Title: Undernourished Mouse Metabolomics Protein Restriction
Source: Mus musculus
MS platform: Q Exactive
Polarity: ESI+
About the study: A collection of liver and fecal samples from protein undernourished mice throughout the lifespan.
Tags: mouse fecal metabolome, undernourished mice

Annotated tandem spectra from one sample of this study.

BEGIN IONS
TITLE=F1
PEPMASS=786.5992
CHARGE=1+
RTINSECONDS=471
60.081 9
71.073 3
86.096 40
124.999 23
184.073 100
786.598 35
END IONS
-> [M+H]+ of PC 36:2, C44H84NO8P (rule-based lipid annotation).
Assigned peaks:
  m/z 786.598 precursor
  m/z 184.073 C5H15NO4P+
  m/z 124.999 C2H6O4P+
  m/z 86.096 C5H12N+
  m/z 60.081 C3H10N+

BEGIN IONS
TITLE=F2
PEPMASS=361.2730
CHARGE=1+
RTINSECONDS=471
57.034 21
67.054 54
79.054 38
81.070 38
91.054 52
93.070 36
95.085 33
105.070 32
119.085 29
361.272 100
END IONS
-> The ion is C23H37O3+. Confidence 1.00.
Assigned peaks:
  m/z 361.272 precursor
  m/z 119.085 C9H11+
  m/z 105.070 C8H9+
  m/z 95.085 C7H11+
  m/z 93.070 C7H9+
  m/z 91.054 C7H7+
  m/z 81.070 C6H9+
  m/z 79.054 C6H7+
  m/z 67.054 C5H7+
  m/z 57.034 C3H5O+

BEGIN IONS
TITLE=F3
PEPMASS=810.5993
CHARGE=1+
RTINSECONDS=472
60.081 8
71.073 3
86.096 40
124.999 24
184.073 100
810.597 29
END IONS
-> Level 3: PC 38:4 | C46H84NO8P | [M+H]+.
Assigned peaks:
  m/z 810.597 precursor
  m/z 184.073 C5H15NO4P+
  m/z 124.999 C2H6O4P+
  m/z 86.096 C5H12N+
  m/z 60.081 C3H10N+

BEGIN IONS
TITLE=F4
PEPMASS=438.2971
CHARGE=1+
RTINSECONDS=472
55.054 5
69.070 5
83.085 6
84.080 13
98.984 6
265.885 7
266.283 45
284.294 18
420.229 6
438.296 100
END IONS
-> Ion C21H45NO6P+, likely [M+H]+ of C21H44NO6P; structure open. Likely class: Glycerophospholipids. Confidence 0.92.
Possible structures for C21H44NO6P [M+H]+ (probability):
  6% CCCCCCCCCCCCCCC=CNCCOP(=O)(O)OCC(O)CO (in silico)
  5% CCCCCCCCCCCCCCC=COCC(CO)OP(=O)(O)OCCN
  89% other
Assigned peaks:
  m/z 438.296 precursor
  m/z 284.294 C18H38NO+
  m/z 266.283 C18H36N+
  m/z 98.984 H4O4P+
  m/z 84.080 C5H10N+
  m/z 83.085 C6H11+
  m/z 69.070 C5H9+
  m/z 55.054 C4H7+

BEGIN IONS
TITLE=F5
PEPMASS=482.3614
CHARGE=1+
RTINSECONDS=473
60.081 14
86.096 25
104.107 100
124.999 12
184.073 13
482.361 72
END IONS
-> Lipid LPC O-16:0 (C24H52NO6P, [M+H]+), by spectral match. (ether lysophosphatidylcholine).
Assigned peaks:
  m/z 482.361 precursor
  m/z 184.073 C5H15NO4P+
  m/z 124.999 C2H6O4P+
  m/z 104.107 C5H14NO+
  m/z 86.096 C5H12N+
  m/z 60.081 C3H10N+

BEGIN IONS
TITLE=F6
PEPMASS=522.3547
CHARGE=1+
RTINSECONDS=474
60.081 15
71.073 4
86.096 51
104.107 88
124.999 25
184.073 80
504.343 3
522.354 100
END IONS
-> Level 3: LPC 18:1 | C26H52NO7P | [M+H]+. Double-bond position and branching are not determined.
Assigned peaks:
  m/z 522.354 precursor
  m/z 184.073 C5H15NO4P+
  m/z 124.999 C2H6O4P+
  m/z 104.107 C5H14NO+
  m/z 86.096 C5H12N+
  m/z 60.081 C3H10N+

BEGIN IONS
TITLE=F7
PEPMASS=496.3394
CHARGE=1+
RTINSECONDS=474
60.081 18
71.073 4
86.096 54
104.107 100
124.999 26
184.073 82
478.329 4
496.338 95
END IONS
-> Fragments are those of a lysophosphatidylcholine. Mass fits LPC 16:0, C24H50NO7P, as [M+H]+.
Assigned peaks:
  m/z 496.338 precursor
  m/z 184.073 C5H15NO4P+
  m/z 124.999 C2H6O4P+
  m/z 104.107 C5H14NO+
  m/z 86.096 C5H12N+
  m/z 60.081 C3H10N+

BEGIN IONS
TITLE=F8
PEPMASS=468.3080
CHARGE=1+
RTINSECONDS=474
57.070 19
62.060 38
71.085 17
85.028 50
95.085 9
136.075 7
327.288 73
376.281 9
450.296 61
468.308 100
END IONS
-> LPE 17:0, C22H46NO7P, [M+H]+; lysophosphatidylethanolamine by its class-specific fragments.
Assigned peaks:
  m/z 468.308 precursor
  m/z 450.296 C22H45NO6P+
  m/z 327.288 C20H39O3+
  m/z 136.075 C8H10NO+
  m/z 95.085 C7H11+
  m/z 85.028 C4H5O2+
  m/z 71.085 C5H11+
  m/z 62.060 C2H8NO+
  m/z 57.070 C4H9+

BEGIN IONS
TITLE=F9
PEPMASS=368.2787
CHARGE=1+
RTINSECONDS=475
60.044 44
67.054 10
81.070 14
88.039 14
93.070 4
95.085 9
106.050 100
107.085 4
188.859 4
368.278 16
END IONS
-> The ion is C21H38NO4+. Likely class: Carboxylic acids and derivatives. Confidence 1.00.
Assigned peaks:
  m/z 368.278 precursor
  m/z 107.085 C8H11+
  m/z 106.050 C3H8NO3+
  m/z 95.085 C7H11+
  m/z 88.039 C3H6NO2+
  m/z 81.070 C6H9+
  m/z 67.054 C5H7+
  m/z 60.044 C2H6NO+

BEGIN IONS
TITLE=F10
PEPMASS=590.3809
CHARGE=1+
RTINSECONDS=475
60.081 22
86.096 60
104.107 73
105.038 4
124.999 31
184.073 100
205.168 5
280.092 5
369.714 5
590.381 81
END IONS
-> Ion C30H57NO8P+, likely [M+H]+ of C30H56NO8P; structure open. Likely class: Glycerophospholipids. Confidence 0.97.
Possible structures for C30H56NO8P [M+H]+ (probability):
  14% CCCCCc1oc(CCCCCCCCCCC(=O)OCC(O)COP(=O)([O-])OCC[N+](C)(C)C)c(C)c1C (in silico)
  6% CCCCCc1oc(CCCCCCCCCCC(=O)OC(CO)COP(=O)([O-])OCC[N+](C)(C)C)c(C)c1C (in silico)
  80% other
Assigned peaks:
  m/z 590.381 precursor
  m/z 184.073 C5H15NO4P+
  m/z 124.999 C2H6O4P+
  m/z 104.107 C5H14NO+
  m/z 86.096 C5H12N+
  m/z 60.081 C3H10N+

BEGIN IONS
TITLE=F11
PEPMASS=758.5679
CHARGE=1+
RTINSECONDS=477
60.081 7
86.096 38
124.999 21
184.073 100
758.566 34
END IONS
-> Level 3: PC 34:2 | C42H80NO8P | [M+H]+.
Assigned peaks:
  m/z 758.566 precursor
  m/z 184.073 C5H15NO4P+
  m/z 124.999 C2H6O4P+
  m/z 86.096 C5H12N+
  m/z 60.081 C3H10N+

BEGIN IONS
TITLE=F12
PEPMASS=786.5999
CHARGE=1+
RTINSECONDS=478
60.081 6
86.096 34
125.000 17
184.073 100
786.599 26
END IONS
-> PC 36:2, C44H84NO8P, [M+H]+; phosphatidylcholine by its class-specific fragments.
Assigned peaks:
  m/z 786.599 precursor
  m/z 184.073 C5H15NO4P+
  m/z 125.000 C2H6O4P+
  m/z 86.096 C5H12N+
  m/z 60.081 C3H10N+

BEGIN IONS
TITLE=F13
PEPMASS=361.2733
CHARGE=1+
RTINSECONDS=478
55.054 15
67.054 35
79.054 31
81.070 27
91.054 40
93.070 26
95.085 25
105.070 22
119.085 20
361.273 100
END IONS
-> The ion is C23H37O3+. Confidence 1.00.
Assigned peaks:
  m/z 361.273 precursor
  m/z 119.085 C9H11+
  m/z 105.070 C8H9+
  m/z 95.085 C7H11+
  m/z 93.070 C7H9+
  m/z 91.054 C7H7+
  m/z 81.070 C6H9+
  m/z 79.054 C6H7+
  m/z 67.054 C5H7+
  m/z 55.054 C4H7+

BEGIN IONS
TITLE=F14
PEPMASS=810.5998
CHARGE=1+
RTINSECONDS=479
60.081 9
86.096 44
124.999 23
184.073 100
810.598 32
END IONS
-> phosphatidylcholine; PC 38:4; C46H84NO8P; [M+H]+. Only the total of carbons and double bonds is known.
Assigned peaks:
  m/z 810.598 precursor
  m/z 184.073 C5H15NO4P+
  m/z 124.999 C2H6O4P+
  m/z 86.096 C5H12N+
  m/z 60.081 C3H10N+

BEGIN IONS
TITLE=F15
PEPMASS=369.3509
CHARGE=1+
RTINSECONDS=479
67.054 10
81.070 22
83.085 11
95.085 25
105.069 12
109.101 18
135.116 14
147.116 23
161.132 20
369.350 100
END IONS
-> The ion is C27H45+. Likely class: Steroids and steroid derivatives. Confidence 1.00.
Assigned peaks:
  m/z 369.350 precursor
  m/z 161.132 C12H17+
  m/z 147.116 C11H15+
  m/z 135.116 C10H15+
  m/z 109.101 C8H13+
  m/z 105.069 C8H9+
  m/z 95.085 C7H11+
  m/z 83.085 C6H11+
  m/z 81.070 C6H9+
  m/z 67.054 C5H7+

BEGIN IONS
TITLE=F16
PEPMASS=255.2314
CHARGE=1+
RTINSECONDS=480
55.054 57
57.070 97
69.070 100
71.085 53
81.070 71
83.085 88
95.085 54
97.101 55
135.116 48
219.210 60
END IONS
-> The ion is C16H31O2+. Likely class: Fatty Acyls. Confidence 1.00.
Assigned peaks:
  m/z 219.210 C16H27+
  m/z 135.116 C10H15+
  m/z 97.101 C7H13+
  m/z 95.085 C7H11+
  m/z 83.085 C6H11+
  m/z 81.070 C6H9+
  m/z 71.085 C5H11+
  m/z 69.070 C5H9+
  m/z 57.070 C4H9+
  m/z 55.054 C4H7+

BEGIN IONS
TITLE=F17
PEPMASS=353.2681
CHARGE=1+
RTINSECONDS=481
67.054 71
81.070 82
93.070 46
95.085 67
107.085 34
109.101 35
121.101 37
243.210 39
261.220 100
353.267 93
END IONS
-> Lipid MG 18:3 (C21H36O4, [M+H]+); chains and positions are not fixed. Confidence 0.93.
Assigned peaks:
  m/z 353.267 precursor
  m/z 261.220 C18H29O+
  m/z 243.210 C18H27+
  m/z 121.101 C9H13+
  m/z 109.101 C8H13+
  m/z 107.085 C8H11+
  m/z 95.085 C7H11+
  m/z 93.070 C7H9+
  m/z 81.070 C6H9+
  m/z 67.054 C5H7+

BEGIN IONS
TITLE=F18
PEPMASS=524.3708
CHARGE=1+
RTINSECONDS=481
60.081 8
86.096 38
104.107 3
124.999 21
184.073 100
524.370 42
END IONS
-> [M+H]+ of LPC 18:0, C26H54NO7P (rule-based lipid annotation).
Assigned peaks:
  m/z 524.370 precursor
  m/z 184.073 C5H15NO4P+
  m/z 124.999 C2H6O4P+
  m/z 86.096 C5H12N+
  m/z 60.081 C3H10N+

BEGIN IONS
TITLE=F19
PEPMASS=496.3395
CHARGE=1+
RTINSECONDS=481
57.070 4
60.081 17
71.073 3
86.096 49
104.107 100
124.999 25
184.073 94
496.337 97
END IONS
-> Level 3: LPC 16:0 | C24H50NO7P | [M+H]+. Branching and the place of the chain on the backbone are not determined.
Assigned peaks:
  m/z 496.337 precursor
  m/z 184.073 C5H15NO4P+
  m/z 124.999 C2H6O4P+
  m/z 104.107 C5H14NO+
  m/z 86.096 C5H12N+
  m/z 60.081 C3H10N+

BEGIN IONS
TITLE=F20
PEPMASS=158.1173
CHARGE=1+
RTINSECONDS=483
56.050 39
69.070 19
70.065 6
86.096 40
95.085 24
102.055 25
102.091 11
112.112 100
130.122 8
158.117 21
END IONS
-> Ion C8H16NO2+, likely [M+H]+ of C8H15NO2; structure open. Confidence 0.86.
Possible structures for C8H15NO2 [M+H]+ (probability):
  13% 2-(ethenylamino)-4-methylpentanoic acid, C=CNC(CC(C)C)C(=O)O
  4% 2-methyl-4-(2-methylpropyl)-1,3-oxazolidin-5-one, CC(C)CC1NC(C)OC1=O
  83% other
Assigned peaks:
  m/z 158.117 precursor
  m/z 130.122 C7H16NO+
  m/z 112.112 C7H14N+
  m/z 102.091 C5H12NO+
  m/z 102.055 C4H8NO2+
  m/z 95.085 C7H11+
  m/z 86.096 C5H12N+
  m/z 70.065 C4H8N+
  m/z 69.070 C5H9+
  m/z 56.050 C3H6N+

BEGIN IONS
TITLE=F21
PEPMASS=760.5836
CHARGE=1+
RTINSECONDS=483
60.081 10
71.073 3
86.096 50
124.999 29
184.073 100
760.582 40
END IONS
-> Lipid: PC 34:1 (C42H82NO8P, [M+H]+). Only the total of carbons and double bonds is known.
Assigned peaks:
  m/z 760.582 precursor
  m/z 184.073 C5H15NO4P+
  m/z 124.999 C2H6O4P+
  m/z 86.096 C5H12N+
  m/z 60.081 C3H10N+

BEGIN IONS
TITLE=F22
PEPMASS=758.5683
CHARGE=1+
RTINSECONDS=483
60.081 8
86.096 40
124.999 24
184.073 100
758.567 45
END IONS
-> Lipid: PC 34:2 (C42H80NO8P, [M+H]+).
Assigned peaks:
  m/z 758.567 precursor
  m/z 184.073 C5H15NO4P+
  m/z 124.999 C2H6O4P+
  m/z 86.096 C5H12N+
  m/z 60.081 C3H10N+

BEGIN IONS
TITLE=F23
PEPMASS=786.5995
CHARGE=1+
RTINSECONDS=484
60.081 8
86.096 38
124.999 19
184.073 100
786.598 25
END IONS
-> phosphatidylcholine; PC 36:2; C44H84NO8P; [M+H]+. Only the total of carbons and double bonds is known.
Assigned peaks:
  m/z 786.598 precursor
  m/z 184.073 C5H15NO4P+
  m/z 124.999 C2H6O4P+
  m/z 86.096 C5H12N+
  m/z 60.081 C3H10N+

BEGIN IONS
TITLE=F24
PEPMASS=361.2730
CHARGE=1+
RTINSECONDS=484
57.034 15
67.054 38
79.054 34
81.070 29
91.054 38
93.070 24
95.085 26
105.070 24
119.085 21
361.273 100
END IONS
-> The ion is C23H37O3+. Confidence 1.00.
Assigned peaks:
  m/z 361.273 precursor
  m/z 119.085 C9H11+
  m/z 105.070 C8H9+
  m/z 95.085 C7H11+
  m/z 93.070 C7H9+
  m/z 91.054 C7H7+
  m/z 81.070 C6H9+
  m/z 79.054 C6H7+
  m/z 67.054 C5H7+
  m/z 57.034 C3H5O+

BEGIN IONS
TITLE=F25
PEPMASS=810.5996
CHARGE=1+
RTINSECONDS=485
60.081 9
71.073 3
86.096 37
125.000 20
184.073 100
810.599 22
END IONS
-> Lipid: PC 38:4 (C46H84NO8P, [M+H]+). Sum composition; the individual chains are not resolved.
Assigned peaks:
  m/z 810.599 precursor
  m/z 184.073 C5H15NO4P+
  m/z 125.000 C2H6O4P+
  m/z 86.096 C5H12N+
  m/z 60.081 C3H10N+

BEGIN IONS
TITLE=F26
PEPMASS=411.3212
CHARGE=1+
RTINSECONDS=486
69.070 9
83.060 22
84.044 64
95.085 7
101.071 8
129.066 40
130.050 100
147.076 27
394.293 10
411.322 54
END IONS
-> Ion C23H43N2O4+, likely [M+H]+ of C23H42N2O4; structure open. Likely class: Carboxylic acids and derivatives. Confidence 0.99.
Assigned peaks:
  m/z 411.322 precursor
  m/z 394.293 C23H40NO4+
  m/z 147.076 C5H11N2O3+
  m/z 130.050 C5H8NO3+
  m/z 129.066 C5H9N2O2+
  m/z 101.071 C4H9N2O+
  m/z 95.085 C7H11+
  m/z 84.044 C4H6NO+
  m/z 83.060 C4H7N2+
  m/z 69.070 C5H9+

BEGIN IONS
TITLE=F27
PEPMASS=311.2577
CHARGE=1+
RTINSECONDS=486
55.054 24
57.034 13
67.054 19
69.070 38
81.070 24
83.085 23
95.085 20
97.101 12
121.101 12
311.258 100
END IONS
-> The ion is C19H35O3+. Likely class: Glycerolipids. Confidence 1.00.
Assigned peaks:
  m/z 311.258 precursor
  m/z 121.101 C9H13+
  m/z 97.101 C7H13+
  m/z 95.085 C7H11+
  m/z 83.085 C6H11+
  m/z 81.070 C6H9+
  m/z 69.070 C5H9+
  m/z 67.054 C5H7+
  m/z 57.034 C3H5O+
  m/z 55.054 C4H7+

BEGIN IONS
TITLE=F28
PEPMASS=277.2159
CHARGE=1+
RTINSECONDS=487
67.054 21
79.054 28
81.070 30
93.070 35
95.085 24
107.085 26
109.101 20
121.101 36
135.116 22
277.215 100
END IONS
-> The ion is C18H29O2+. Confidence 1.00.
Assigned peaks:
  m/z 277.215 precursor
  m/z 135.116 C10H15+
  m/z 121.101 C9H13+
  m/z 109.101 C8H13+
  m/z 107.085 C8H11+
  m/z 95.085 C7H11+
  m/z 93.070 C7H9+
  m/z 81.070 C6H9+
  m/z 79.054 C6H7+
  m/z 67.054 C5H7+

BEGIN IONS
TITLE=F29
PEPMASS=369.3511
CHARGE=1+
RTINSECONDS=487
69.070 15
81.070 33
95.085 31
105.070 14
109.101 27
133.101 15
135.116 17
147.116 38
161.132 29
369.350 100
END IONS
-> The ion is C27H45+. Likely class: Steroids and steroid derivatives. Confidence 1.00.
Assigned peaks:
  m/z 369.350 precursor
  m/z 161.132 C12H17+
  m/z 147.116 C11H15+
  m/z 135.116 C10H15+
  m/z 133.101 C10H13+
  m/z 109.101 C8H13+
  m/z 105.070 C8H9+
  m/z 95.085 C7H11+
  m/z 81.070 C6H9+
  m/z 69.070 C5H9+

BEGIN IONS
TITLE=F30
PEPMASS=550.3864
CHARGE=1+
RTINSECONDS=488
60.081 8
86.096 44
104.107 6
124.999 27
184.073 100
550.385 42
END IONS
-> lysophosphatidylcholine; LPC 20:1; C28H56NO7P; [M+H]+. The chain is known only by its carbons and double bonds.
Assigned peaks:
  m/z 550.385 precursor
  m/z 184.073 C5H15NO4P+
  m/z 124.999 C2H6O4P+
  m/z 104.107 C5H14NO+
  m/z 86.096 C5H12N+
  m/z 60.081 C3H10N+

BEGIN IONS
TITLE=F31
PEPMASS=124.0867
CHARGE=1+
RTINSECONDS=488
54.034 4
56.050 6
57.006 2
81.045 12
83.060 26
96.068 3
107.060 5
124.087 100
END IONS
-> The ion is C6H10N3+. Confidence 1.00.
Assigned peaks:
  m/z 124.087 precursor
  m/z 107.060 C6H7N2+
  m/z 83.060 C4H7N2+
  m/z 81.045 C4H5N2+
  m/z 56.050 C3H6N+
  m/z 54.034 C3H4N+

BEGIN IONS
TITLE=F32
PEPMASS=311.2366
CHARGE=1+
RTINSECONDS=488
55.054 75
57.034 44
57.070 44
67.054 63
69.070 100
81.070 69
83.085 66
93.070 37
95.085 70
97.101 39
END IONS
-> Best ion formula, uncertain: C22H31O+. Confidence 0.75.
Assigned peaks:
  m/z 97.101 C7H13+
  m/z 95.085 C7H11+
  m/z 93.070 C7H9+
  m/z 83.085 C6H11+
  m/z 81.070 C6H9+
  m/z 69.070 C5H9+
  m/z 67.054 C5H7+
  m/z 57.070 C4H9+
  m/z 57.034 C3H5O+
  m/z 55.054 C4H7+

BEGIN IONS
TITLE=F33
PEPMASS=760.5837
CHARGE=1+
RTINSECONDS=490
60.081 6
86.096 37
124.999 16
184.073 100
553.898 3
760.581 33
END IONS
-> Level 3: PC 34:1 | C42H82NO8P | [M+H]+.
Assigned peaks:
  m/z 760.581 precursor
  m/z 184.073 C5H15NO4P+
  m/z 124.999 C2H6O4P+
  m/z 86.096 C5H12N+
  m/z 60.081 C3H10N+

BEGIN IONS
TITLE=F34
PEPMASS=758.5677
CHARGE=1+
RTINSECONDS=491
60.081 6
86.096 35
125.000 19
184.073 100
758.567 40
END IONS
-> Level 3: PC 34:2 | C42H80NO8P | [M+H]+. Only the total of carbons and double bonds is known.
Assigned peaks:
  m/z 758.567 precursor
  m/z 184.073 C5H15NO4P+
  m/z 125.000 C2H6O4P+
  m/z 86.096 C5H12N+
  m/z 60.081 C3H10N+

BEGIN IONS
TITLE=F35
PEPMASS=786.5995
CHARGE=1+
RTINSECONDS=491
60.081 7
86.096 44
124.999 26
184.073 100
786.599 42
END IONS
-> phosphatidylcholine; PC 36:2; C44H84NO8P; [M+H]+.
Assigned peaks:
  m/z 786.599 precursor
  m/z 184.073 C5H15NO4P+
  m/z 124.999 C2H6O4P+
  m/z 86.096 C5H12N+
  m/z 60.081 C3H10N+

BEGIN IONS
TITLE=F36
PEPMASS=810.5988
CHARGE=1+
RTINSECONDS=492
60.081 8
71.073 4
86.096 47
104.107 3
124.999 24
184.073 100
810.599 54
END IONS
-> Level 3: PC 38:4 | C46H84NO8P | [M+H]+.
Assigned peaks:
  m/z 810.599 precursor
  m/z 184.073 C5H15NO4P+
  m/z 124.999 C2H6O4P+
  m/z 86.096 C5H12N+
  m/z 60.081 C3H10N+

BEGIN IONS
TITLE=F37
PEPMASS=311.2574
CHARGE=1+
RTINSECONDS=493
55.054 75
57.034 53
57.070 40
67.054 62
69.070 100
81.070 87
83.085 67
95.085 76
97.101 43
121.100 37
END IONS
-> Lipid MG 16:1 (C19H36O4, [M+H-H2O]+), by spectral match. Belongs to monoacylglycerol.
Assigned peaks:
  m/z 121.100 C9H13+
  m/z 97.101 C7H13+
  m/z 95.085 C7H11+
  m/z 83.085 C6H11+
  m/z 81.070 C6H9+
  m/z 69.070 C5H9+
  m/z 67.054 C5H7+
  m/z 57.070 C4H9+
  m/z 57.034 C3H5O+
  m/z 55.054 C4H7+

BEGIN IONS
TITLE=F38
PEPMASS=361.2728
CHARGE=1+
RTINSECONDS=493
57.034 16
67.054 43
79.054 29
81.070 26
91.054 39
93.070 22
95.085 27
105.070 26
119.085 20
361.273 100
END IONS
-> The ion is C23H37O3+. Confidence 1.00.
Assigned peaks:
  m/z 361.273 precursor
  m/z 119.085 C9H11+
  m/z 105.070 C8H9+
  m/z 95.085 C7H11+
  m/z 93.070 C7H9+
  m/z 91.054 C7H7+
  m/z 81.070 C6H9+
  m/z 79.054 C6H7+
  m/z 67.054 C5H7+
  m/z 57.034 C3H5O+
